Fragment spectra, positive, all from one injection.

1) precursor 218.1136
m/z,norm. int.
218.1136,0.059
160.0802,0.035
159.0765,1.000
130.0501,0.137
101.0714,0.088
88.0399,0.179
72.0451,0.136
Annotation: Likely formula C8H15N3O4 ([M+H]+, ion C8H16N3O4+). Likely class: Carboxylic acids and derivatives. (p = 0.99). It comes off at 0.6 min.
Peaks:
- 72.0451 = C3H6NO+
- 88.0399 = C3H6NO2+
- 101.0714 = C4H9N2O+
- 130.0501 = C5H8NO3+ loss of C3H8N2O
- 159.0765 = C6H11N2O3+ loss of C2H5NO
- 218.1136 = C8H16N3O4+ precursor
Structure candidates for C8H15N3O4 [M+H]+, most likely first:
- 5-amino-2-[(3-amino-3-oxopropyl)amino]-5-oxopentanoic acid, NC(=O)CCNC(CCC(N)=O)C(=O)O (0.14)
- CC(CC(N)=O)NC(CC(N)=O)C(=O)O (0.10)
- 2-[bis(3-amino-3-oxopropyl)amino]acetic acid, NC(=O)CCN(CCC(N)=O)CC(=O)O (0.08)
- not listed (0.68)

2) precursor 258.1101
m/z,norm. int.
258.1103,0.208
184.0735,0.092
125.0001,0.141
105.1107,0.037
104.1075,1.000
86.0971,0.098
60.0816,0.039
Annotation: Level 2: Glycero-3-phosphocholine | C8H21NO6P | [M]+ | C[N+](C)(C)CCOP(=O)(O)OCC(O)CO. Belongs to Lipids and lipid-like molecules > Glycerophospholipids. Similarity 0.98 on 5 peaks. It comes off at 0.6 min.
Peaks:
- 60.0816 = C3H10N+
- 86.0971 = C5H12N+
- 104.1075 = C5H14NO+
- 125.0001 = C2H6O4P+
- 184.0735 = C5H15NO4P+ loss of C3H6O2
- 258.1103 = C8H21NO6P+ precursor

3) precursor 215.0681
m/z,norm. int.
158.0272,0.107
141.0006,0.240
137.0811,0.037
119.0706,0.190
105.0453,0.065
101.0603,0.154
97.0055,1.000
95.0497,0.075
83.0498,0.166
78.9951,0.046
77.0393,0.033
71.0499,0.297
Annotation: Likely formula C6H15O6P ([M+H]+, ion C6H16O6P+). Likely class: Organic phosphonic acids and derivatives. (p = 0.98). It comes off at 0.6 min.
Peaks:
- 71.0499 = C4H7O+
- 83.0498 = C5H7O+
- 95.0497 = C6H7O+
- 97.0055 = CH6O3P+
- 101.0603 = C5H9O2+
- 119.0706 = C5H11O3+ loss of CH5O3P
Structure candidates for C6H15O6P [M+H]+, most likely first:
- CP(=O)(O)OCC(CO)(CO)CO (in silico) (0.19)
- CC(O)(CO)C(O)COP(C)(=O)O (0.03)
- not listed (0.78)

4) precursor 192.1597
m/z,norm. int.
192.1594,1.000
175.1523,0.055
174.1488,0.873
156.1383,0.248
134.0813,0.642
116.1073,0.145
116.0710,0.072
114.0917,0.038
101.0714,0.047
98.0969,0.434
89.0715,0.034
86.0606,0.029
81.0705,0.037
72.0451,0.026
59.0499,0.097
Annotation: Tentative: Triisopropanolamine (C9H21NO3, [M+H]+), CC(O)CN(CC(C)O)CC(C)O, or a close isomer. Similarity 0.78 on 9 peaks. It comes off at 0.7 min.
Peaks:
- 59.0499 = C3H7O+
- 81.0705 = C6H9+
- 98.0969 = C6H12N+ loss of C3H10O3
- 114.0917 = C6H12NO+ loss of C3H10O2
- 116.1073 = C6H14NO+ loss of C3H8O2
- 156.1383 = C9H18NO+ loss of 2 H2O
- 174.1488 = C9H20NO2+ loss of H2O
- 192.1594 = C9H22NO3+ precursor

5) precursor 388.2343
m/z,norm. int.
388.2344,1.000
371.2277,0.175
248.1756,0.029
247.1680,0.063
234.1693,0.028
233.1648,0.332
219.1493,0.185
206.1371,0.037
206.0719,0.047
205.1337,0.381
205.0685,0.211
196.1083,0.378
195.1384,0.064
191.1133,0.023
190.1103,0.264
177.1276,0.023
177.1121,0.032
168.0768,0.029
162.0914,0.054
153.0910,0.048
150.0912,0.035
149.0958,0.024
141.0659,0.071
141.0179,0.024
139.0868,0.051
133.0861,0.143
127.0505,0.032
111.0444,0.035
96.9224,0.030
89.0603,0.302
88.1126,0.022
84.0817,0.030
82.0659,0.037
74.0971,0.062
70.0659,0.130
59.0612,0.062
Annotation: Level 3: C20H29N5O3 | [M+H]+ | urapidil or isomer | COc1ccccc1N1CCN(CCCNc2cc(=O)n(C)c(=O)n2C)CC1. Compound class: Organoheterocyclic compounds / Diazinanes. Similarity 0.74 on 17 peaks. It comes off at 0.7 min.
Peaks:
- 70.0659 = C4H8N+
- 82.0659 = C5H8N+
- 84.0817 = C5H10N+
- 139.0868 = C7H11N2O+
- 141.0659 = C6H9N2O2+
- 150.0912 = C9H12NO+
- 162.0914 = C10H12NO+
- 168.0768 = C7H10N3O2+
- 190.1103 = C9H12N5+
- 196.1083 = C9H14N3O2+
- 205.1337 = C12H17N2O+
- 219.1493 = C13H19N2O+
- 233.1648 = C14H21N2O+
- 247.1680 = C14H21N3O+•
- 248.1756 = C14H22N3O+
- 388.2344 = C20H30N5O3+ precursor

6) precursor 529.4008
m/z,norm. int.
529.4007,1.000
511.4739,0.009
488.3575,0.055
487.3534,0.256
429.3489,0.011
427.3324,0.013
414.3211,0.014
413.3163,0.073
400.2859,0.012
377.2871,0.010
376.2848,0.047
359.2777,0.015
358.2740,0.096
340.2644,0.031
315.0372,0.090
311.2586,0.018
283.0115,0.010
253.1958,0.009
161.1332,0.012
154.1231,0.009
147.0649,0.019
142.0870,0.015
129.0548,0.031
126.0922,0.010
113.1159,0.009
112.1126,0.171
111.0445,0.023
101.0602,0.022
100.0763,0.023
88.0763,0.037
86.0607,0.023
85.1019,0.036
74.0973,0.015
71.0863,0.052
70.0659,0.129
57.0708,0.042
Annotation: [M]+ of C32H53N2O4. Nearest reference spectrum Rocuronium, C=CC[N+]1(C2CC3C4CCC5CC(O)C(N6CCOCC6)CC5(C)C4CCC3(C)C2OC(C)=O)CCCC1; the fit is partial, so an isomer is as likely. Compound class: Lipids and lipid-like molecules / Steroids and steroid derivatives. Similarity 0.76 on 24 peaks. It comes off at 0.7 min.
Peaks:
- 70.0659 = C4H8N+
- 86.0607 = C4H8NO+
- 88.0763 = C4H10NO+
- 100.0763 = C5H10NO+
- 112.1126 = C7H14N+
- 126.0922 = C7H12NO+
- 142.0870 = C7H12NO2+
- 154.1231 = C9H16NO+
- 161.1332 = C12H17+
- 253.1958 = C19H25+
- 340.2644 = C23H34NO+
- 358.2740 = C23H36NO2+
- 376.2848 = C23H38NO3+
- 400.2859 = C25H38NO3+
- 413.3163 = C26H41N2O2+
- 487.3534 = C29H47N2O4+ loss of C3H6
- 529.4007 = C32H53N2O4+ precursor

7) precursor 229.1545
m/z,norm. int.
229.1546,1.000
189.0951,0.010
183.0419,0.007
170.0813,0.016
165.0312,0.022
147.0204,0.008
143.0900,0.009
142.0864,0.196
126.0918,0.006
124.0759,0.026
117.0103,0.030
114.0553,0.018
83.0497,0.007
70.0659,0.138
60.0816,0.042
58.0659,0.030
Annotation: Ion formula C11H21N2O3+; adduct and structure open. (p = 0.94). It comes off at 0.7 min.
Peaks:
- 58.0659 = C3H8N+
- 60.0816 = C3H10N+
- 70.0659 = C4H8N+
- 114.0553 = C5H8NO2+
- 124.0759 = C7H10NO+
- 142.0864 = C7H12NO2+ loss of C4H9NO
- 170.0813 = C8H12NO3+ loss of C3H9N
- 229.1546 = C11H21N2O3+ precursor
Structure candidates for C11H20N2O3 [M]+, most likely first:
- Tmap, CC(C(=O)N1CCCC1C(=O)[O-])[N+](C)(C)C (0.17)
- not listed (0.83)

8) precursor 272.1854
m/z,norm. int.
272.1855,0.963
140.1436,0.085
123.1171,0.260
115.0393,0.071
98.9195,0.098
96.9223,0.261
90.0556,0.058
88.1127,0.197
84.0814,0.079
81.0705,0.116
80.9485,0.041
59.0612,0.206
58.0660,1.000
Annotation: Likely formula C14H25NO4 ([M+H]+, ion C14H26NO4+). (p = 0.95). It comes off at 0.7 min.
Peaks:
- 58.0660 = C3H8N+
- 81.0705 = C6H9+
- 84.0814 = C5H10N+
- 88.1127 = C5H14N+
- 90.0556 = C3H8NO2+
- 115.0393 = C5H7O3+
- 123.1171 = C9H15+
- 140.1436 = C9H18N+
- 272.1855 = C14H26NO4+ precursor
Structure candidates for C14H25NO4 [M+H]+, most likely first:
- CC1(C)CC(OC(=O)CCCC(=O)O)CC(C)(C)N1 (0.28)
- COC(=O)CCC(=O)OC1CC(C)(C)NC(C)(C)C1 (0.21)
- not listed (0.51)

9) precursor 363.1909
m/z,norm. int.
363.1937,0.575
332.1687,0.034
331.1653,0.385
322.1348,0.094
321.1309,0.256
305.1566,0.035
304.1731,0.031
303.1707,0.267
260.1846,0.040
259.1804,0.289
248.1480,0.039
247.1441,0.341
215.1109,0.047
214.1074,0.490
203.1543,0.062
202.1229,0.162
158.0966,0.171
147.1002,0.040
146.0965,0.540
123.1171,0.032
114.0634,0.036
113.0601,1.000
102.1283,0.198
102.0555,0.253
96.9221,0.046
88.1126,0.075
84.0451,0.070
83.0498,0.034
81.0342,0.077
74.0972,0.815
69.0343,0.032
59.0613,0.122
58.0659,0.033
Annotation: Level 3: C19H26N2O5 | [M+H]+ | Remifentanil Acid or isomer | CCC(=O)N(c1ccccc1)C1(C(=O)OC)CCN(CCC(=O)O)CC1. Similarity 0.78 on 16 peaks. It comes off at 0.7 min.
Peaks:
- 58.0659 = C3H8N+
- 81.0342 = C5H5O+
- 84.0451 = C4H6NO+
- 102.0555 = C4H8NO2+
- 113.0601 = C6H9O2+
- 146.0965 = C10H12N+
- 158.0966 = C11H12N+
- 202.1229 = C13H16NO+
- 203.1543 = C13H19N2+
- 214.1074 = C10H16NO4+
- 247.1441 = C14H19N2O2+
- 259.1804 = C16H23N2O+
- 303.1707 = C17H23N2O3+ loss of C2H4O2
- 331.1653 = C18H23N2O4+ loss of CH4O
- 363.1937 = C19H27N2O5+ precursor

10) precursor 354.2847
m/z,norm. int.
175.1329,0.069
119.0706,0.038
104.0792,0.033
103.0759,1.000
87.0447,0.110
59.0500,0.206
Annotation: Likely formula C17H36O6 ([M+NH4]+, ion C17H40NO6+). Likely class: Organooxygen compounds. (p = 0.95). It comes off at 0.7 min.
Peaks:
- 59.0500 = C3H7O+
- 87.0447 = C4H7O2+
- 103.0759 = C5H11O2+
- 175.1329 = C9H19O3+
Structure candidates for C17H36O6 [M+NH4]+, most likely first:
- CCCCOCCOCCOCOCCOCCOCCCC (0.42)
- not listed (0.58)

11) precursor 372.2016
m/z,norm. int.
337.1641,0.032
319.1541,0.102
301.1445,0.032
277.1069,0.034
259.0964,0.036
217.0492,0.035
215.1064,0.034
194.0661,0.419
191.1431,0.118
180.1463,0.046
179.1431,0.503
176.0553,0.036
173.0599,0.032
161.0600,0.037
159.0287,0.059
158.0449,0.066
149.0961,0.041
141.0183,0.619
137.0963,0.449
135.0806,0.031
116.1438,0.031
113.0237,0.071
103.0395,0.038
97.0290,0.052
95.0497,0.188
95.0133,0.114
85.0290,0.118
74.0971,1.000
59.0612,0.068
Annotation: Ion formula C18H30NO7+; adduct and structure open. (p = 0.99). It comes off at 0.7 min.
Peaks:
- 85.0290 = C4H5O2+
- 95.0133 = C5H3O2+
- 95.0497 = C6H7O+
- 97.0290 = C5H5O2+
- 113.0237 = C5H5O3+
- 137.0963 = C9H13O+
- 141.0183 = C6H5O4+
- 149.0961 = C10H13O+
- 158.0449 = C6H8NO4+
- 159.0287 = C6H7O5+
- 179.1431 = C12H19O+
- 191.1431 = C13H19O+
- 194.0661 = C6H12NO6+
- 319.1541 = C18H23O5+ loss of 2 H2O + NH3

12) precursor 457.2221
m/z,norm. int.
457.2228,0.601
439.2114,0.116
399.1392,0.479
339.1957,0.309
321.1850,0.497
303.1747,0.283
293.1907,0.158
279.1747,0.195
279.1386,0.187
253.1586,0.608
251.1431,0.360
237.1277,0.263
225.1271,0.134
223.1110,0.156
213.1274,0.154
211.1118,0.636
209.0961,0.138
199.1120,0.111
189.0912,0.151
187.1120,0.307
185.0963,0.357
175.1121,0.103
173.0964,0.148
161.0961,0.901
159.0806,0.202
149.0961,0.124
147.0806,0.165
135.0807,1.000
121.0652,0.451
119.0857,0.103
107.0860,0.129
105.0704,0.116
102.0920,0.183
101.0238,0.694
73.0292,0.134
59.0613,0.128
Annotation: Ion formula C26H33O7+; adduct and structure open. Likely class: Steroids and steroid derivatives. (p = 1.00). It comes off at 0.7 min.
Peaks:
- 73.0292 = C3H5O2+
- 101.0238 = C4H5O3+
- 105.0704 = C8H9+
- 107.0860 = C8H11+
- 119.0857 = C9H11+
- 121.0652 = C8H9O+
- 135.0807 = C9H11O+
- 147.0806 = C10H11O+
- 149.0961 = C10H13O+
- 159.0806 = C11H11O+
- 161.0961 = C11H13O+
- 173.0964 = C12H13O+
- 175.1121 = C12H15O+
- 185.0963 = C13H13O+
- 187.1120 = C13H15O+
- 189.0912 = C12H13O2+
- 199.1120 = C14H15O+
- 209.0961 = C15H13O+
- 211.1118 = C15H15O+
- 213.1274 = C15H17O+
- 225.1271 = C16H17O+
- 237.1277 = C17H17O+
- 251.1431 = C18H19O+
- 253.1586 = C18H21O+
- 279.1386 = C19H19O2+
- 279.1747 = C20H23O+
- 293.1907 = C21H25O+
- 303.1747 = C22H23O+
- 321.1850 = C22H25O2+
- 339.1957 = C22H27O3+
- 439.2114 = C26H31O6+ loss of H2O
- 457.2228 = C26H33O7+ precursor

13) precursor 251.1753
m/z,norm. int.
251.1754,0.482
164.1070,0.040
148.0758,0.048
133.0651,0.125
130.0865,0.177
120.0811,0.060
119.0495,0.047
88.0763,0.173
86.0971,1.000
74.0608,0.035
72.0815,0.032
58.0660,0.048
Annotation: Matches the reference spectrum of Lidocaine-N-Oxide. Formula C14H22N2O2, ion [M+H]+, structure CC[N+]([O-])(CC)CC(=O)Nc1c(C)cccc1C. Belongs to Organic acids and derivatives > Carboxylic acids and derivatives. It comes off at 0.8 min.
Peaks:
- 58.0660 = C3H8N+
- 72.0815 = C4H10N+
- 74.0608 = C3H8NO+
- 86.0971 = C5H12N+
- 88.0763 = C4H10NO+ (piece *[N+]([O-])(CC)CC)
- 120.0811 = C8H10N+ (piece *Nc1c(C)cccc1C)
- 130.0865 = C6H12NO2+ (piece *C(=O)C[N+]([O-])(CC)CC)
- 148.0758 = C9H10NO+ (piece *C(=O)Nc1c(C)cccc1C)
- 164.1070 = C10H14NO+ (piece *CC(=O)Nc1c(C)cccc1C)
- 251.1754 = C14H23N2O2+ precursor

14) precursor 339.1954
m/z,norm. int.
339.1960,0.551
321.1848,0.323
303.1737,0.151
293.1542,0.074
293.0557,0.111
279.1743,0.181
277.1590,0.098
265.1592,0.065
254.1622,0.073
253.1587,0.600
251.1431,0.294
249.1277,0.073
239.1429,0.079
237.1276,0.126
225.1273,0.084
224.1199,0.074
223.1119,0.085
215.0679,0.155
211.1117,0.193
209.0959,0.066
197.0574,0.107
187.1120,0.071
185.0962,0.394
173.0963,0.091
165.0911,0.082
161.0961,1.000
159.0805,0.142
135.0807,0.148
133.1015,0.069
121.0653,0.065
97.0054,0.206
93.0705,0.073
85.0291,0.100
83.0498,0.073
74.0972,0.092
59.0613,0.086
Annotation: Ion formula C22H27O3+; adduct and structure open. Likely class: Steroids and steroid derivatives. Possibly formed in the source. (p = 1.00) May be an in-source fragment of scan 12. It comes off at 0.8 min.
Peaks:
- 83.0498 = C5H7O+
- 85.0291 = C4H5O2+
- 93.0705 = C7H9+
- 121.0653 = C8H9O+
- 133.1015 = C10H13+
- 135.0807 = C9H11O+
- 159.0805 = C11H11O+
- 161.0961 = C11H13O+
- 165.0911 = C10H13O2+
- 173.0963 = C12H13O+
- 185.0962 = C13H13O+
- 187.1120 = C13H15O+
- 209.0959 = C15H13O+
- 211.1117 = C15H15O+
- 223.1119 = C16H15O+
- 225.1273 = C16H17O+
- 237.1276 = C17H17O+
- 239.1429 = C17H19O+
- 249.1277 = C18H17O+ loss of C4H10O2
- 251.1431 = C18H19O+ loss of C4H8O2
- 253.1587 = C18H21O+ loss of C4H6O2
- 265.1592 = C19H21O+ loss of C3H6O2
- 277.1590 = C20H21O+ loss of C2H6O2
- 279.1743 = C20H23O+ loss of C2H4O2
- 293.1542 = C20H21O2+ loss of C2H6O
- 321.1848 = C22H25O2+ loss of H2O
- 339.1960 = C22H27O3+ precursor

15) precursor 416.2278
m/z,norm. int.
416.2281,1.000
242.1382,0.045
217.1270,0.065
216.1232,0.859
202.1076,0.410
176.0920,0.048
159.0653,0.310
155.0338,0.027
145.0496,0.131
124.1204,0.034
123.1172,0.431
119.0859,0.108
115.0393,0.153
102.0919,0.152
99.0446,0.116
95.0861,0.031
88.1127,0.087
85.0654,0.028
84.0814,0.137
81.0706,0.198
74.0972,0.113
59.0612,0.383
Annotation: Likely formula C20H33NO8 ([M+H]+, ion C20H34NO8+). (p = 0.93). It comes off at 0.8 min.
Peaks:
- 74.0972 = C4H12N+
- 81.0706 = C6H9+
- 84.0814 = C5H10N+
- 88.1127 = C5H14N+
- 99.0446 = C5H7O2+
- 102.0919 = C5H12NO+
- 115.0393 = C5H7O3+
- 119.0859 = C9H11+
- 123.1172 = C9H15+
- 145.0496 = C6H9O4+
- 159.0653 = C7H11O4+
- 176.0920 = C7H14NO4+
- 202.1076 = C9H16NO4+
- 216.1232 = C10H18NO4+
- 416.2281 = C20H34NO8+ precursor

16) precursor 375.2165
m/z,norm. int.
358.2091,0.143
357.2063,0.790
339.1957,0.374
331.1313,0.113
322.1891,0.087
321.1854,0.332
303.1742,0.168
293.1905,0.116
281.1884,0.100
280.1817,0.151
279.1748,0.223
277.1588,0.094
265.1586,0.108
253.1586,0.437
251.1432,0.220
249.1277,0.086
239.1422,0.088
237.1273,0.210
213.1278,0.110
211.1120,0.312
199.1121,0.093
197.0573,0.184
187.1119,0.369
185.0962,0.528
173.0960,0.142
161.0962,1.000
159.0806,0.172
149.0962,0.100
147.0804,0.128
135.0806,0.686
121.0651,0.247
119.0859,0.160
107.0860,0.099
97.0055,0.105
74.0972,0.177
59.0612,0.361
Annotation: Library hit: methylprednisolone; C22H30O5; [M+H]+; CC1CC2C(C(O)CC3(C)C2CCC3(O)C(=O)CO)C2(C)C=CC(=O)C=C12. The spectrum does not separate it from CC1=C2CC(=O)C=CC2(C)C2C(O)CC3(C)C(CCC3(O)C(=O)CO)C2C1. Belongs to Lipids and lipid-like molecules > Steroids and steroid derivatives. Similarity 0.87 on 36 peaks. It comes off at 0.8 min.
Peaks:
- 107.0860 = C8H11+
- 119.0859 = C9H11+
- 121.0651 = C8H9O+
- 135.0806 = C9H11O+
- 147.0804 = C10H11O+
- 149.0962 = C10H13O+
- 159.0806 = C11H11O+
- 161.0962 = C11H13O+
- 173.0960 = C12H13O+
- 185.0962 = C13H13O+
- 187.1119 = C13H15O+
- 199.1121 = C14H15O+
- 211.1120 = C15H15O+
- 213.1278 = C15H17O+
- 253.1586 = C18H21O+
- 265.1586 = C19H21O+
- 277.1588 = C20H21O+ loss of C2H10O4
- 279.1748 = C20H23O+ loss of C2H8O4
- 293.1905 = C21H25O+ loss of CH6O4
- 303.1742 = C22H23O+ loss of H8O4
- 321.1854 = C22H25O2+ loss of 3 H2O
- 339.1957 = C22H27O3+ loss of 2 H2O
- 357.2063 = C22H29O4+ loss of H2O

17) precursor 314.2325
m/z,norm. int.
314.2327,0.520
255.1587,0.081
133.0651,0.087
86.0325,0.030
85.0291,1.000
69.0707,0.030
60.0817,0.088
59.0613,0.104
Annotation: [M+H]+ of CAR 10:1, C17H31NO4 (rule-based lipid annotation). It comes off at 0.8 min.
Peaks:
- 60.0817 = C3H10N+
- 85.0291 = C4H5O2+
- 133.0651 = C9H9O+
- 314.2327 = C17H32NO4+ precursor

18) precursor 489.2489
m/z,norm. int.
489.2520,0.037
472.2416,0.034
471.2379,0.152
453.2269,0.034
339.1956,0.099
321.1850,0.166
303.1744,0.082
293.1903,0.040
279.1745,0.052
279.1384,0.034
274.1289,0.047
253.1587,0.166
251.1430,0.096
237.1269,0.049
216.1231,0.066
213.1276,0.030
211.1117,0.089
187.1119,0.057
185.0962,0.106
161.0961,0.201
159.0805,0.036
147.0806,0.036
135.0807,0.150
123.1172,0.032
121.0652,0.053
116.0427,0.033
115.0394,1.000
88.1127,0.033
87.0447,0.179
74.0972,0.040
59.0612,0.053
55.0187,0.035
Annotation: Likely formula C27H36O8 ([M+H]+, ion C27H37O8+). Likely class: Steroids and steroid derivatives. (p = 0.92). It comes off at 0.8 min.
Peaks:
- 87.0447 = C4H7O2+
- 115.0394 = C5H7O3+
- 121.0652 = C8H9O+
- 135.0807 = C9H11O+
- 161.0961 = C11H13O+
- 185.0962 = C13H13O+
- 187.1119 = C13H15O+
- 211.1117 = C15H15O+
- 251.1430 = C18H19O+
- 253.1587 = C18H21O+
- 279.1745 = C20H23O+
- 293.1903 = C21H25O+
- 321.1850 = C22H25O2+
- 339.1956 = C22H27O3+
- 471.2379 = C27H35O7+ loss of H2O
- 489.2520 = C27H37O8+ precursor
Structure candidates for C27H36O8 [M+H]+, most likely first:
- COC(=O)CCC(=O)OCC(=O)C1(O)CCC2C3CC(C)C4=CC(=O)C=CC4(C)C3C(O)CC21C (in silico) (0.19)
- CC1CC2C(C(O)CC3(C)C2CCC3(O)C(=O)COC(=O)CCCC(=O)O)C2(C)C=CC(=O)C=C12 (in silico) (0.03)
- not listed (0.78)

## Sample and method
Source: Homo sapiens
Material: plasma
Extract: chloroform/methanol (2:1)
Data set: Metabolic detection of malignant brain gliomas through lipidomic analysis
Tags: Malignant brain gliomas, Lipidomics
